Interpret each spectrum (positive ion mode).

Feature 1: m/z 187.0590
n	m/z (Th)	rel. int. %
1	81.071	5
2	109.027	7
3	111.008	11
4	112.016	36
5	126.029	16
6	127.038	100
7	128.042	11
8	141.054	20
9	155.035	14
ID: Ion C8H11O5+, likely [M+H]+ of C8H10O5; structure open. Retention time: 1.8 min.
Assigned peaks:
- 81.071 C6H9+
- 109.027 C6H5O2+ (loss of C2H6O3)
- 111.008 C5H3O3+ (loss of C3H8O2)
- 127.038 C6H7O3+ (loss of C2H4O2)
- 141.054 C7H9O3+ (loss of CH2O2)
- 155.035 C7H7O4+ (loss of CH4O)
Chance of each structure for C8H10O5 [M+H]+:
- COC1=CC(=O)C(OC)(OC)C1=O (in silico) 0.09
- COC1=CC(=O)C(O)C(OC)C1=O (in silico) 0.03
- none of these 0.88

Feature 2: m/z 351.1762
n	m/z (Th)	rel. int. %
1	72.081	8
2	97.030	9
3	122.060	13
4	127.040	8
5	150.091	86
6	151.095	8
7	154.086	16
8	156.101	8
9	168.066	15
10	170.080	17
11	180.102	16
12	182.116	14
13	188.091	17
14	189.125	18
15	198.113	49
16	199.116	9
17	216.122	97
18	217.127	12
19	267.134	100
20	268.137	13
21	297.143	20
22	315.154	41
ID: Ion C14H27N2O8+, likely [M+H]+ of C14H26N2O8; structure open. Retention time: 0.3 min.
Assigned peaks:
- 72.081 C4H10N+
- 122.060 C7H8NO+
- 127.040 C6H7O3+
- 150.091 C9H12NO+
- 154.086 C8H12NO2+
- 156.101 C8H14NO2+
- 168.066 C8H10NO3+
- 170.080 C8H12NO3+
- 180.102 C10H14NO2+
- 182.116 C10H16NO2+
- 188.091 C8H14NO4+
- 189.125 C13H17O+
- 198.113 C10H16NO3+
- 216.122 C10H18NO4+
- 267.134 C13H19N2O4+ (loss of CH8O4)
- 297.143 C14H21N2O5+ (loss of 3 H2O)
- 315.154 C14H23N2O6+ (loss of 2 H2O)

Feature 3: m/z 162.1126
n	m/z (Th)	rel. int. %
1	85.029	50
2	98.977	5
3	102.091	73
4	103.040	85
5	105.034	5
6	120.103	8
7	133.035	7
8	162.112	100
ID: Ion formula C7H16NO3+; adduct and structure open. Retention time: 0.3 min.
Assigned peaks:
- 85.029 C4H5O2+ (loss of C3H11NO)
- 102.091 C5H12NO+ (loss of C2H4O2)
- 103.040 C4H7O3+ (loss of C3H9N)
- 120.103 C5H14NO2+ (loss of C2H2O)
- 162.112 precursor

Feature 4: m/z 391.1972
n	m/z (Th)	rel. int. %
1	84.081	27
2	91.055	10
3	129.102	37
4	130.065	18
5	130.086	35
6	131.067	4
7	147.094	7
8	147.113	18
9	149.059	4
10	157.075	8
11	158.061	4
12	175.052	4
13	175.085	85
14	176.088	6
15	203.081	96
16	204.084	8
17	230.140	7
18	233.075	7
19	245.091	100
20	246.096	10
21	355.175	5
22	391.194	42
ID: Ion C19H27N4O5+, likely [M+H]+ of C19H26N4O5; structure open. Retention time: 0.8 min.
Assigned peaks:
- 84.081 C5H10N+
- 91.055 C7H7+
- 129.102 C6H13N2O+
- 130.065 C9H8N+
- 130.086 C6H12NO2+
- 147.113 C6H15N2O2+
- 149.059 C9H9O2+
- 157.075 C10H9N2+
- 158.061 C10H8NO+
- 175.085 C10H11N2O+
- 203.081 C11H11N2O2+
- 245.091 C13H13N2O3+
- 355.175 C19H23N4O3+ (loss of 2 H2O)
- 391.194 precursor
Chance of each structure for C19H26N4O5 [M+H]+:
- NCCCCC(NC(=O)CC1NC(=O)C(Cc2ccccc2)NC1=O)C(=O)O (in silico) 0.19
- none of these 0.81

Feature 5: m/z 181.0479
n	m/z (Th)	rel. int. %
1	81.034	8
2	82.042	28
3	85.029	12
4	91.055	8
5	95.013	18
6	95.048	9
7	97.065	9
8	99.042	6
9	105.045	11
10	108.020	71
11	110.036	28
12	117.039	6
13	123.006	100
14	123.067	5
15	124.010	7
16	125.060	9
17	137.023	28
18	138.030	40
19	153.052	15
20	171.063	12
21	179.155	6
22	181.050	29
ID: Ion formula C9H9O4+; adduct and structure open. Retention time: 3.3 min.
Assigned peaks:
- 81.034 C5H5O+
- 85.029 C4H5O2+ (loss of C5H4O2)
- 91.055 C7H7+ (loss of C2H2O4)
- 95.013 C5H3O2+ (loss of C4H6O2)
- 95.048 C6H7O+ (loss of C3H2O3)
- 97.065 C6H9O+ (loss of C3O3)
- 99.042 C5H7O2+ (loss of C4H2O2)
- 125.060 C7H9O2+ (loss of C2O2)
- 137.023 C7H5O3+ (loss of C2H4O)
- 153.052 C8H9O3+ (loss of CO)
- 181.050 precursor

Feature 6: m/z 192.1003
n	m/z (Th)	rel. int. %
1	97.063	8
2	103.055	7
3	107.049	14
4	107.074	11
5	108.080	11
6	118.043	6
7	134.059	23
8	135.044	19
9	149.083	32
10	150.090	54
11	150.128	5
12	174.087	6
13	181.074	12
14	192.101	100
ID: Ion formula C11H14NO2+; adduct and structure open. Retention time: 2.5 min.
Assigned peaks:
- 97.063 C6H9O+ (loss of C5H5NO)
- 103.055 C8H7+ (loss of C3H7NO2)
- 107.049 C7H7O+ (loss of C4H7NO)
- 108.080 C7H10N+ (loss of C4H4O2)
- 134.059 C8H8NO+ (loss of C3H6O)
- 135.044 C8H7O2+ (loss of C3H7N)
- 150.090 C9H12NO+ (loss of C2H2O)
- 192.101 precursor

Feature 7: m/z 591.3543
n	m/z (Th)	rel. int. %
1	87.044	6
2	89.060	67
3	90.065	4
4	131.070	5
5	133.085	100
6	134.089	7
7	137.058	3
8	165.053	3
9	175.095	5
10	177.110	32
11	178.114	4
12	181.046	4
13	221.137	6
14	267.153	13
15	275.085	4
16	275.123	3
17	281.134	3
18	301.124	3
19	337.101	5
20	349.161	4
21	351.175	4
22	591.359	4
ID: C26H54O14, [M+H]+: HO-PEG13-OH or an isomer (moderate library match). O(CCOCCO)CCOCCOCCOCCOCCOCCOCCOCCOCCOCCOCCO. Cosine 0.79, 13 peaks. Retention time: 3.4 min.
Assigned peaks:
- 87.044 C4H7O2+
- 89.060 C4H9O2+
- 131.070 C6H11O3+
- 133.085 C6H13O3+
- 175.095 C8H15O4+
- 177.110 C8H17O4+
- 221.137 C10H21O5+
- 591.359 precursor

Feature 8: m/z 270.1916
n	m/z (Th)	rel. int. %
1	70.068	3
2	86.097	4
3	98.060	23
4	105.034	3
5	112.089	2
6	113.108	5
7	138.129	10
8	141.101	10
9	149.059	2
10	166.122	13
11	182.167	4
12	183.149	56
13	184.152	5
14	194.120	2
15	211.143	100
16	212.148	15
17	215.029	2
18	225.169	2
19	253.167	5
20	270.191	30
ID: Ion C12H24N5O2+, likely [M+H]+ of C12H23N5O2; structure open. Retention time: 0.8 min.
Assigned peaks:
- 98.060 C5H8NO+
- 113.108 C6H13N2+
- 138.129 C9H16N+
- 141.101 C7H13N2O+
- 166.122 C10H16NO+
- 183.149 C10H19N2O+ (loss of C2H5N3O)
- 211.143 C11H19N2O2+ (loss of CH5N3)
- 253.167 C12H21N4O2+ (loss of NH3)
- 270.191 precursor
Chance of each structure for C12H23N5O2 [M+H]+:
- cyclo(L-Leu-Arg), CC(C)CC1NC(=O)C(CCCNC(=N)N)NC1=O 0.44
- CCC(C)C1NC(=O)C(CCCNC(=N)N)NC1=O (in silico) 0.07
- none of these 0.49

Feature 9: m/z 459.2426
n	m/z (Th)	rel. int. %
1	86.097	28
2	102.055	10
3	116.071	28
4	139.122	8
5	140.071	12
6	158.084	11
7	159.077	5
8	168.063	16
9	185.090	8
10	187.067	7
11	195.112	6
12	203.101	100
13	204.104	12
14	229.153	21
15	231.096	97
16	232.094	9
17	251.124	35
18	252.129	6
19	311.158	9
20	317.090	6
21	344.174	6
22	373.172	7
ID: Ion C20H35N4O8+, likely [M+H]+ of C20H34N4O8; structure open. Retention time: 2.6 min.
Assigned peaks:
- 86.097 C5H12N+
- 102.055 C4H8NO2+
- 116.071 C5H10NO2+
- 139.122 C8H15N2+
- 140.071 C7H10NO2+
- 159.077 C6H11N2O3+
- 185.090 C8H13N2O3+
- 195.112 C10H15N2O2+
- 203.101 C8H15N2O4+
- 229.153 C11H21N2O3+
- 231.096 C9H15N2O5+
Chance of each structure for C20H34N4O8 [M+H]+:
- CCC(C)C(NC(=O)C(CCC(=O)O)NC(=O)C(N)C(C)O)C(=O)N1CCCC1C(=O)O (in silico) 0.06
- CC(C)CC(NC(=O)C(CCC(=O)O)NC(=O)C(N)C(C)O)C(=O)N1CCCC1C(=O)O (in silico) 0.06
- none of these 0.88

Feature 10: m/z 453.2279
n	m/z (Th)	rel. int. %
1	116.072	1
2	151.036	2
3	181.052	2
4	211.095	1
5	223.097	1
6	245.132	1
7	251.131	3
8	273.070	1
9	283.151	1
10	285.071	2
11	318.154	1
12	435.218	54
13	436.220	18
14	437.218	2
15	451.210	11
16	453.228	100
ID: Formula only (level 4): ion C21H26FN10O+; adduct uncertain. Retention time: 2.9 min.
Assigned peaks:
- 251.131 C12H16FN4O+
- 435.218 C21H24FN10+ (loss of H2O)
- 453.228 precursor

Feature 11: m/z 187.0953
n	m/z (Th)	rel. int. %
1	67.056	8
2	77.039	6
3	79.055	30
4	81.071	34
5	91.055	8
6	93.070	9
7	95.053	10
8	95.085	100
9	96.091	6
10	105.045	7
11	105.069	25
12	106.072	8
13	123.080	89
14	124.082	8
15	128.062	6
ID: Ion C9H15O4+, likely [M+H]+ of C9H14O4; structure open. Retention time: 2.6 min.
Assigned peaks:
- 77.039 C6H5+
- 79.055 C6H7+
- 81.071 C6H9+
- 91.055 C7H7+ (loss of C2H8O4)
- 93.070 C7H9+ (loss of C2H6O4)
- 95.085 C7H11+ (loss of C2H4O4)
- 105.069 C8H9+ (loss of CH6O4)
- 123.080 C8H11O+ (loss of CH2O2 + H2O)

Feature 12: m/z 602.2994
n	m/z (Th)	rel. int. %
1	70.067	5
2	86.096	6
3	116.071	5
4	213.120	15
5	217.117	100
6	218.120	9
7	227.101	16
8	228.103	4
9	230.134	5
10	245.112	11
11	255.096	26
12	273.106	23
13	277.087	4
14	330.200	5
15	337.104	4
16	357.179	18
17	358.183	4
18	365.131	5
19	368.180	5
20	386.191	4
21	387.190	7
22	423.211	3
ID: Ion C26H44N5O11+, likely [M+H]+ of C26H43N5O11; structure open. Likely class: Polypeptides. Retention time: 2.8 min.
Assigned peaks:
- 86.096 C5H12N+
- 116.071 C5H10NO2+
- 217.117 C9H17N2O4+
- 227.101 C10H15N2O4+
- 245.112 C10H17N2O5+
- 255.096 C11H15N2O5+
- 273.106 C11H17N2O6+
- 357.179 C15H25N4O6+
- 368.180 C17H26N3O6+
- 387.190 C16H27N4O7+

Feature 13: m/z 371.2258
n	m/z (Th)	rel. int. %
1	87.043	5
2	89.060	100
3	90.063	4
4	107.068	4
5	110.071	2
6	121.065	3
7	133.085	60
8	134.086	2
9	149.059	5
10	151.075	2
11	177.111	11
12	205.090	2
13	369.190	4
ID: Octaethylene glycol, OCCOCCOCCOCCOCCOCCOCCOCCO; C16H34O9, [M+H]+. No standard was run. Retention time: 2.8 min.
Assigned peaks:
- 87.043 C4H7O2+
- 89.060 C4H9O2+ (*CCOCCO)
- 133.085 C6H13O3+ (*CCOCCOCCO)
- 149.059 C9H9O2+
- 177.111 C8H17O4+ (*CCOCCOCCOCCO)
Chance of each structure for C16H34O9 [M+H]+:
- Octaethylene glycol, OCCOCCOCCOCCOCCOCCOCCOCCO 0.91
- none of these 0.09

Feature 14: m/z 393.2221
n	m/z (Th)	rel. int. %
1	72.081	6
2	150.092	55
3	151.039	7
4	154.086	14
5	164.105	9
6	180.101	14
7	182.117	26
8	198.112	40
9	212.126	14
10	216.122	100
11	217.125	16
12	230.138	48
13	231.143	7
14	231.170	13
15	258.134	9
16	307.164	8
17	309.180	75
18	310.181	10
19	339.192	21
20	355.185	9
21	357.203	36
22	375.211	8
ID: Ion C17H33N2O8+, likely [M+H]+ of C17H32N2O8; structure open. Likely class: Carboxylic acids and derivatives. Retention time: 1.3 min.
Assigned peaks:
- 72.081 C4H10N+
- 150.092 C9H12NO+
- 151.039 C8H7O3+
- 154.086 C8H12NO2+
- 164.105 C10H14NO+
- 180.101 C10H14NO2+
- 182.117 C10H16NO2+
- 198.112 C10H16NO3+
- 212.126 C11H18NO3+
- 216.122 C10H18NO4+
- 230.138 C11H20NO4+
- 231.170 C11H23N2O3+
- 258.134 C12H20NO5+
- 307.164 C16H23N2O4+ (loss of CH10O4)
- 309.180 C16H25N2O4+ (loss of CH8O4)
- 339.192 C17H27N2O5+ (loss of 3 H2O)
- 357.203 C17H29N2O6+ (loss of 2 H2O)
- 375.211 C17H31N2O7+ (loss of H2O)

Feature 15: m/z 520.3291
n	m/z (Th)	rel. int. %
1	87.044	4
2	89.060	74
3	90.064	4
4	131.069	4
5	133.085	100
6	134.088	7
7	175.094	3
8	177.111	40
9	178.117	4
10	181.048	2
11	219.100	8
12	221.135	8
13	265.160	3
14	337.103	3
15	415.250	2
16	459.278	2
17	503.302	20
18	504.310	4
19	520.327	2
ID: [M+NH4]+ of C22H46O12. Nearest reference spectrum undecaethylene glycol, OCCOCCOCCOCCOCCOCCOCCOCCOCCOCCOCCO; the fit is partial, so an isomer is as likely. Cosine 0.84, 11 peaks. Retention time: 3.2 min.
Assigned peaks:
- 87.044 C4H7O2+
- 89.060 C4H9O2+
- 131.069 C6H11O3+
- 133.085 C6H13O3+
- 175.094 C8H15O4+
- 177.111 C8H17O4+
- 221.135 C10H21O5+
- 503.302 C22H47O12+ (loss of NH3)
- 520.327 precursor

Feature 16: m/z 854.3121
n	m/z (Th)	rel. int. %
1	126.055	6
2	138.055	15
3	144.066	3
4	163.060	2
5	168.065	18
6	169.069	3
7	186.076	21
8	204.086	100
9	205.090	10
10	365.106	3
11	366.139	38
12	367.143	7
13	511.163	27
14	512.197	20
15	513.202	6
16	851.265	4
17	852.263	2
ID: [M+H]+ of C32H55NO25: Glycan LNFP I, CC(=O)NC1C(OC2C(O)C(CO)OC(OC3C(CO)OC(O)C(O)C3O)C2O)OC(CO)C(O)C1OC1OC(CO)C(O)C(O)C1OC1OC(C)C(O)C(O)C1O, or an isomer much like it. Retention time: 0.3 min.
Assigned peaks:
- 126.055 C6H8NO2+
- 138.055 C7H8NO2+
- 168.065 C8H10NO3+
- 186.076 C8H12NO4+
- 204.086 C8H14NO5+
- 366.139 C14H24NO10+
- 511.163 C20H31O15+
- 512.197 C20H34NO14+
Chance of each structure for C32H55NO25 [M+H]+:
- CC(=O)NC1C(OC2C(CO)OC(OC3C(CO)OC(O)C(O)C3O)C(O)C2O)OC(CO)C(OC2OC(CO)C(O)C(O)C2O)C1OC1OC(C)C(O)C(O)C1O 0.06
- Glycan LNFP III, CC(=O)NC1C(OC2C(O)C(CO)OC(OC3C(CO)OC(O)C(O)C3O)C2O)OC(CO)C(OC2OC(CO)C(O)C(O)C2O)C1OC1OC(C)C(O)C(O)C1O 0.05
- Glycan LNFP I, CC(=O)NC1C(OC2C(O)C(CO)OC(OC3C(CO)OC(O)C(O)C3O)C2O)OC(CO)C(O)C1OC1OC(CO)C(O)C(O)C1OC1OC(C)C(O)C(O)C1O 0.05
- Lacto-N-fucopentaose-2, CC(=O)NC1C(OC2C(O)C(CO)OC(OC(C(O)CO)C(O)C(O)C=O)C2O)OC(CO)C(OC2OC(C)C(O)C(O)C2O)C1OC1OC(CO)C(O)C(O)C1O 0.04
- CC(=O)NC1C(OC2C(O)C(CO)OC(OC3C(CO)OC(O)C(O)C3O)C2O)OC(CO)C(OC2OC(C)C(O)C(O)C2O)C1OC1OC(CO)C(O)C(O)C1O 0.04
- none of these 0.76

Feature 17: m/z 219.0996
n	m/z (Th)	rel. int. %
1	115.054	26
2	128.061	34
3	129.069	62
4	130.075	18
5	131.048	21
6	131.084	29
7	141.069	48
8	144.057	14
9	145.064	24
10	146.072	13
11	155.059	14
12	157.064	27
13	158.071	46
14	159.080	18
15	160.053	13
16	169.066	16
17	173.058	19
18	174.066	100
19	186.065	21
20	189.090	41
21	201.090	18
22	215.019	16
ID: Ion formula C13H15O3+; adduct and structure open. Retention time: 3.2 min.
Assigned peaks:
- 115.054 C9H7+
- 129.069 C10H9+ (loss of C3H6O3)
- 131.048 C9H7O+ (loss of C4H8O2)
- 131.084 C10H11+ (loss of C3H4O3)
- 141.069 C11H9+ (loss of C2H6O3)
- 145.064 C10H9O+ (loss of C3H6O2)
- 157.064 C11H9O+ (loss of C2H6O2)
- 159.080 C11H11O+ (loss of C2H4O2)
- 173.058 C11H9O2+ (loss of C2H6O)
- 189.090 C12H13O2+ (loss of CH2O)
- 201.090 C13H13O2+ (loss of H2O)
Chance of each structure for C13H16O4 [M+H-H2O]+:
- COc1cc(C2OCC3COCC32)ccc1O 0.23
- COc1ccc(C2OCC3COCC32)cc1O 0.09
- COc1cc(C23COCC2COC3)ccc1O 0.04
- none of these 0.64

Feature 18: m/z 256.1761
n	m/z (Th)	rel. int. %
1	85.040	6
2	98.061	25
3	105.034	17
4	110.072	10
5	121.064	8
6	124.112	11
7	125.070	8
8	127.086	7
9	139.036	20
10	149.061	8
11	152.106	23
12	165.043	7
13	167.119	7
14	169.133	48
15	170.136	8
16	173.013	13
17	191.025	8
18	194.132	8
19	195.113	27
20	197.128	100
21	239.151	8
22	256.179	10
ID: Ion C11H22N5O2+, likely [M+H]+ of C11H21N5O2; structure open. Retention time: 0.5 min.
Assigned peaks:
- 85.040 C3H5N2O+
- 98.061 C5H8NO+
- 105.034 C7H5O+
- 121.064 C8H9O+
- 124.112 C8H14N+
- 125.070 C6H9N2O+
- 127.086 C6H11N2O+
- 152.106 C9H14NO+
- 167.119 C9H15N2O+ (loss of C2H7N3O)
- 169.133 C9H17N2O+ (loss of C2H5N3O)
- 195.113 C10H15N2O2+ (loss of CH7N3)
- 197.128 C10H17N2O2+ (loss of CH5N3)
- 239.151 C11H19N4O2+ (loss of NH3)
Chance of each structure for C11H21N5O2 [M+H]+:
- CC(C)C1NC(=O)C(CCCNC(=N)N)NC1=O (in silico) 0.17
- none of these 0.83

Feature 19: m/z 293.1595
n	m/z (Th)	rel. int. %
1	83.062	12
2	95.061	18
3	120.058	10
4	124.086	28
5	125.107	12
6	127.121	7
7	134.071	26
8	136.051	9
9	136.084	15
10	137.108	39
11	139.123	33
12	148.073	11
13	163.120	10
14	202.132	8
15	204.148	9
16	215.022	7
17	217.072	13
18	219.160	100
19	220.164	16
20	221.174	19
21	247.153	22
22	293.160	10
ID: Ion formula C14H21N4O3+; adduct and structure open. Retention time: 1.0 min.
Assigned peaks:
- 83.062 C4H7N2+
- 95.061 C5H7N2+
- 124.086 C6H10N3+
- 125.107 C7H13N2+
- 127.121 C7H15N2+
- 134.071 C7H8N3+
- 137.108 C8H13N2+
- 139.123 C8H15N2+
- 202.132 C12H16N3+ (loss of C2H5NO3)
- 204.148 C12H18N3+ (loss of C2H3NO3)
- 219.160 C12H19N4+ (loss of C2H2O3)
- 221.174 C12H21N4+ (loss of C2O3)
- 247.153 C13H19N4O+ (loss of CH2O2)
- 293.160 precursor
Chance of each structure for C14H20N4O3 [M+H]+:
- CC(C)CC1NC=CN(C(Cc2cnc[nH]2)C(=O)O)C1=O (in silico) 0.10
- none of these 0.90

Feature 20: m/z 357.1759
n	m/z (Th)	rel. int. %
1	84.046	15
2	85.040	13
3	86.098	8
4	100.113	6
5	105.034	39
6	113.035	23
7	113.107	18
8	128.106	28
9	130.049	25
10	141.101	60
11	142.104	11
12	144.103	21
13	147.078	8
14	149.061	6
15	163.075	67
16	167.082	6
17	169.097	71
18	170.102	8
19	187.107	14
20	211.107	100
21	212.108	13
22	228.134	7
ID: Ion C15H25N4O6+, likely [M+H]+ of C15H24N4O6; structure open. Retention time: 0.9 min.
Assigned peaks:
- 84.046 C4H6NO+
- 85.040 C3H5N2O+
- 100.113 C6H14N+
- 105.034 C7H5O+
- 113.035 C4H5N2O2+
- 113.107 C6H13N2+
- 128.106 C7H14NO+
- 130.049 C5H8NO3+
- 141.101 C7H13N2O+
- 149.061 C9H9O2+
- 163.075 C10H11O2+
- 167.082 C8H11N2O2+
- 169.097 C8H13N2O2+
- 187.107 C8H15N2O3+
- 211.107 C10H15N2O3+
- 212.108 C14H14NO+
- 228.134 C10H18N3O3+
Chance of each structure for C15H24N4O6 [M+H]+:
- CC(C)CC1NC(=O)C(CC(=O)NC(CCC(N)=O)C(=O)O)NC1=O (in silico) 0.15
- none of these 0.85

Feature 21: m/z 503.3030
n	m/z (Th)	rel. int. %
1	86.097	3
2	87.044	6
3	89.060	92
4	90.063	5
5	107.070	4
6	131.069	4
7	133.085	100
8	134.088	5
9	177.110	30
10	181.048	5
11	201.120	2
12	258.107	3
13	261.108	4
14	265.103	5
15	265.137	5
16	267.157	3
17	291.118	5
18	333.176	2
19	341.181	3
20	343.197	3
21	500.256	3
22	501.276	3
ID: Putatively undecaethylene glycol (C22H46O12, [M+H]+): OCCOCCOCCOCCOCCOCCOCCOCCOCCOCCOCCO. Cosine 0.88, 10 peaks. Co-elutes with scan 15, which gives this ion as a fragment: possibly formed in the source. Retention time: 3.2 min.
Assigned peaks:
- 87.044 C4H7O2+
- 89.060 C4H9O2+ (*CCOCCO)
- 107.070 C4H11O3+ (*OCCOCCO)
- 131.069 C6H11O3+
- 133.085 C6H13O3+ (*CCOCCOCCO)
- 177.110 C8H17O4+ (*CCOCCOCCOCCO)

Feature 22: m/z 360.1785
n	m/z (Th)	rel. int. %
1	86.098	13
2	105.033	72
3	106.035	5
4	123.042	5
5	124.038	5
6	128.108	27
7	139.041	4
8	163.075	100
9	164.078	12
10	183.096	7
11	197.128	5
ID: Ion formula C20H26NO5+; adduct and structure open. Likely class: Benzene and substituted derivatives. Retention time: 1.5 min.
Assigned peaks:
- 105.033 C7H5O+
- 123.042 C7H7O2+
- 163.075 C10H11O2+

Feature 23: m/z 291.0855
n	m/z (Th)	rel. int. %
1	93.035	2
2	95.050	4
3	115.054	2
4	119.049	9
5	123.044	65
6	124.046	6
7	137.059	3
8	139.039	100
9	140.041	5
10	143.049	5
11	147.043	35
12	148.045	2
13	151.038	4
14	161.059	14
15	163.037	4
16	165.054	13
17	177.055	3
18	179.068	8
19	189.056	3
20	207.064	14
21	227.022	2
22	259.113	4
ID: [M+H]+, C15H14O6, Oc1cc(O)c2c(c1)OC(c1ccc(O)c(O)c1)C(O)C2, epicatechin [level 2] The spectrum does not separate it from 3`,4,4`,5,7-Pentahydroxyflavan (Oc1cc(O)c2c(c1)OC(c1ccc(O)c(O)c1)CC2O). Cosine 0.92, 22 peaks. Retention time: 1.5 min.
Assigned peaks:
- 115.054 C9H7+
- 119.049 C8H7O+
- 123.044 C7H7O2+
- 139.039 C7H7O3+
- 143.049 C10H7O+
- 147.043 C9H7O2+
- 151.038 C8H7O3+
- 161.059 C10H9O2+
- 163.037 C9H7O3+
- 165.054 C9H9O3+
- 177.055 C10H9O3+
- 179.068 C10H11O3+
- 189.056 C11H9O3+
- 207.064 C11H11O4+ (loss of C4H4O2)

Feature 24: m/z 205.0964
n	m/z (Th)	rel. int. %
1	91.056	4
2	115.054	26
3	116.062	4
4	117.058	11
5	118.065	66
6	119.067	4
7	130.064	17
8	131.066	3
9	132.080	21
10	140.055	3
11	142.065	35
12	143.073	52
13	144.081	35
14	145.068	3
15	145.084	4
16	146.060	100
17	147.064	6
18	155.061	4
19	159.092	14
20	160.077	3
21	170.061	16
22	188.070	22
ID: [M+H]+ of Tryptophan (C11H12N2O2); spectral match. NC(Cc1c[nH]c2ccccc12)C(=O)O. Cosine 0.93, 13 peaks. Retention time: 0.9 min.
Assigned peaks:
- 91.056 C7H7+
- 115.054 C9H7+ (loss of C2H6N2O2)
- 118.065 C8H8N+ (*c1c[nH]c2ccccc12)
- 130.064 C9H8N+ indolylmethyl (quinolinium)
- 132.080 C9H10N+ (*Cc1c[nH]c2ccccc12)
- 142.065 C10H8N+ (loss of CH5NO2)
- 144.081 C10H10N+ (loss of CH3NO2)
- 146.060 C9H8NO+ (loss of C2H5NO)
- 159.092 C10H11N2+ tryptophan immonium
- 170.061 C11H8NO+ (loss of H2O + NH3)
- 188.070 C11H10NO2+ (loss of NH3)

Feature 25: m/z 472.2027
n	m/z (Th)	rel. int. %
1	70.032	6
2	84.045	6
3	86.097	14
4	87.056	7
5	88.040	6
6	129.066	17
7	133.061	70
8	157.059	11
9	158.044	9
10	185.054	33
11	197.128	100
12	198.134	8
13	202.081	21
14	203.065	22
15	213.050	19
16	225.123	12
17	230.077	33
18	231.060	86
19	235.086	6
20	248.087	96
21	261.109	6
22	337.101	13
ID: Ion C19H30N5O9+, likely [M+H]+ of C19H29N5O9; structure open. Retention time: 1.1 min.
Assigned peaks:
- 84.045 C4H6NO+
- 86.097 C5H12N+
- 87.056 C3H7N2O+
- 88.040 C3H6NO2+
- 129.066 C5H9N2O2+
- 133.061 C4H9N2O3+
- 157.059 C6H9N2O3+
- 185.054 C7H9N2O4+
- 197.128 C10H17N2O2+
- 202.081 C7H12N3O4+
- 203.065 C7H11N2O5+
- 213.050 C8H9N2O5+
- 225.123 C11H17N2O3+
- 230.077 C8H12N3O5+
- 231.060 C8H11N2O6+
- 235.086 C15H11N2O+
- 248.087 C8H14N3O6+

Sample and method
Species: Homo sapiens
Acquired on: maXis
Preparation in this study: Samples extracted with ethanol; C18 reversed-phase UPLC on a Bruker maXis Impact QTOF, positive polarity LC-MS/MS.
Method: C18 RP-UPLC maXis Impact positive mode
Clinical group: healthy late preterm infant
Material: feces
Keywords: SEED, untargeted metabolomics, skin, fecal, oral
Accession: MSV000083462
